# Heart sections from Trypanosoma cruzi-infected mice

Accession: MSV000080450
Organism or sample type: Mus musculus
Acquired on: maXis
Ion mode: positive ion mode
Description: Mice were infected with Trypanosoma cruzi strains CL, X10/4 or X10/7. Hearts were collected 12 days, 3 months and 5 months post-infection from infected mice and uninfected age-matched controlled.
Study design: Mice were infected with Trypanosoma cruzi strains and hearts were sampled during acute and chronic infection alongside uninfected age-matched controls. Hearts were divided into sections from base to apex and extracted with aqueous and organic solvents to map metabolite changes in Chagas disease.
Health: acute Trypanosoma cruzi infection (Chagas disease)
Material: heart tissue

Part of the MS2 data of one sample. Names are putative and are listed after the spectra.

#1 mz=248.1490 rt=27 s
[248.1486, 340] [precursor] [189.0756, 52] [C8H13O5+] [123.0550, 251] [118.0859, 69] [C5H12NO2+] [85.0282, 999] [C4H5O2+] [84.0809, 70] [C5H10N+]
[80.0488, 85] [C5H6N+]
#2 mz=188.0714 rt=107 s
[154.9684, 249] [146.0596, 367] [C9H8NO+] [144.0777, 231] [143.0739, 264] [C10H9N+•] [136.9532, 244] [119.0699, 159]
[118.9416, 352] [118.0642, 999] [C8H8N+] [115.0544, 435] [C9H7+] [114.9703, 154] [111.0457, 179] [97.9690, 231]
[91.0535, 234] [C7H7+] [84.9622, 219]
#3 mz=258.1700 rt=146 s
[221.0845, 148] [199.0985, 185] [180.0665, 192] [176.1474, 342] [144.1013, 202] [C7H14NO2+] [136.0863, 258]
[132.0823, 153] [127.0366, 239] [121.0278, 148] [C7H5O2+] [107.0512, 226] [93.0565, 278] [C6H7N+•] [92.0508, 150]
[85.0276, 999] [C4H5O2+] [79.0523, 190]
#4 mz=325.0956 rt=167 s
[156.0114, 251] [C6H6NO2S+] [142.0627, 399] [141.0699, 168] [C11H9+] [124.0494, 246] [121.0659, 146] [C8H9O+] [115.0082, 105]
[111.0447, 130] [C6H7O2+] [108.0450, 678] [C6H6NO+] [105.0689, 153] [C8H9+] [99.0560, 161] [C4H7N2O+] [95.0481, 146] [C4H5N3+•] [92.0492, 999] [C6H6N+]
[85.0493, 103] [80.0514, 176]
#5 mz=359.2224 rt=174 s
[199.1191, 98] [183.1143, 80] [147.1152, 84] [143.0849, 101] [C11H11+] [133.0656, 120] [C9H9O+] [131.0847, 101] [C10H11+]
[129.0721, 158] [128.0629, 146] [C10H8+•] [107.0500, 144] [C7H7O+] [105.0696, 180] [C8H9+] [105.0427, 80] [91.0517, 98]
[85.0291, 999] [C4H5O2+] [81.0685, 114]
#6 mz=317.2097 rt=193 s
[159.0839, 338] [141.0706, 354] [C11H9+] [131.0847, 697] [C10H11+] [128.0630, 533] [C10H8+•] [117.0696, 478] [C9H9+] [115.0531, 490]
[107.0841, 334] [107.0474, 322] [C5H8NaO+] [105.0688, 330] [95.0861, 748] [C7H11+] [93.0685, 346] [91.0545, 617] [C7H7+]
[81.0686, 426] [79.0543, 999] [C6H7+]
#7 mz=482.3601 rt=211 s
[482.3612, 398] [precursor] [480.3451, 187] [339.2897, 156] [240.1014, 62] [184.0736, 699] [C5H15NO4P+] [181.0264, 56]
[166.0632, 96] [C5H13NO3P+] [125.0002, 999] [C2H6O4P+] [104.1073, 743] [C5H14NO+] [98.9840, 282] [H4O4P+] [87.1002, 42] [86.0967, 938] [C5H12N+]
#8 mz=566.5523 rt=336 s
[282.2843, 108] [265.2763, 138] [264.2695, 999] [C18H34N+] [252.2673, 90] [C17H34N+] [96.0803, 71] [93.0699, 74] [C7H9+]
[82.0643, 224] [C5H8N+]

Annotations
1 (248.1490): Composition C11H22NO5+; not identified further. Class: Fatty Acyls.
2 (188.0714): Composition C11H10NO2+; not identified further. (p = 0.98)
3 (258.1700): Level 3: CAR 6:1 | C13H23NO4 | [M+H]+. The chain is known only by its carbons and double bonds.
4 (325.0956): Ion C13H17N4O4S+, likely [M+H]+ of C13H16N4O4S; structure open. Class: Benzene and substituted derivatives. (p = 0.92).
Candidates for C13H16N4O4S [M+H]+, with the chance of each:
  CCOc1ncnc(NS(=O)(=O)c2ccc(N)cc2)c1OC: 10%
  not listed: 90%
5 (359.2224): Composition C22H31O4+; not identified further.
6 (317.2097): Composition C18H30NaO3+; not identified further. This ion alone may not settle the call.
7 (482.3601): Level 3: C24H52NO6P | [M+H]+ | LPC O-16:0 or isomer. Belongs to ether lysophosphatidylcholine.
8 (566.5523): Tentative: Cer 18:1;O2/18:0 (C36H71NO3, [M+H]+). Belongs to ceramide.
